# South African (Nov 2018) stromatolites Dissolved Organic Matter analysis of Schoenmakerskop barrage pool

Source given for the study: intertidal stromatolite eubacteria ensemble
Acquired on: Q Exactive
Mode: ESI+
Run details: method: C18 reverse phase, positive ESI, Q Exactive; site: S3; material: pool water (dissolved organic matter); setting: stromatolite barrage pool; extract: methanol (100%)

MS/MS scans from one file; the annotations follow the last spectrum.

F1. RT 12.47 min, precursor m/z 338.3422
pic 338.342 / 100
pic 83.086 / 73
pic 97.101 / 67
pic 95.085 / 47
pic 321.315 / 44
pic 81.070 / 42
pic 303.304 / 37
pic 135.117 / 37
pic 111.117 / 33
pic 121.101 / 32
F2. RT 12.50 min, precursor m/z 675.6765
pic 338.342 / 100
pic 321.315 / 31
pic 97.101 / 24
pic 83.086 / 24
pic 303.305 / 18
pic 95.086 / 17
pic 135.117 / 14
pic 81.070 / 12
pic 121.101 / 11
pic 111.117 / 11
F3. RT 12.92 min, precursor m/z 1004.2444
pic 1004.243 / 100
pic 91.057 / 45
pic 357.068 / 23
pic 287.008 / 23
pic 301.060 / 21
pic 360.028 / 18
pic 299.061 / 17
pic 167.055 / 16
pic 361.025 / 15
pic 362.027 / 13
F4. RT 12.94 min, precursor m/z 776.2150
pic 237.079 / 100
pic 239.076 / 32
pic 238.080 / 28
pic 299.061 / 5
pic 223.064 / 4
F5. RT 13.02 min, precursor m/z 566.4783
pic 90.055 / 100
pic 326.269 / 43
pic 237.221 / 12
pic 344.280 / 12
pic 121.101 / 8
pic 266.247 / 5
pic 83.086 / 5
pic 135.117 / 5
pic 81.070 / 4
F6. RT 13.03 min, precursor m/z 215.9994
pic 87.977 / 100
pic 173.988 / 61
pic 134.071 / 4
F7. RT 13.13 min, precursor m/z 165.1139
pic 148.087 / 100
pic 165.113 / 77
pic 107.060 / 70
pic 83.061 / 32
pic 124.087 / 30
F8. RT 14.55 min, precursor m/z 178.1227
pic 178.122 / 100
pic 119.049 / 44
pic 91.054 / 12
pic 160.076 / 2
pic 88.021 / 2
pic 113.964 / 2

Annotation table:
F1 (338.3422): Ion formula C22H44NO+; adduct and structure open. Class: Fatty Acyls. Possibly formed in the source. (p = 1.00)
F2 (675.6765): Ion formula C44H87N2O2+; adduct and structure open.
F3 (1004.2444): Unknown.
F4 (776.2150): Unknown.
F5 (566.4783): Ion formula C34H64NO5+; adduct and structure open. Class: Carboxylic acids and derivatives. (p = 0.99)
F6 (215.9994): Unknown.
F7 (165.1139): Assigned ions: 148.087 C8H10N3+, 107.060 C6H7N2+, 83.061 C4H7N2+. Ion formula C8H13N4+; adduct and structure open. (p = 1.00)
F8 (178.1227): Ion formula C11H16NO+; adduct and structure open.
Ranked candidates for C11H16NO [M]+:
- 0.50 trimethyl(phenacyl)azanium, C[N+](C)(C)CC(=O)c1ccccc1
- 0.50 none of these
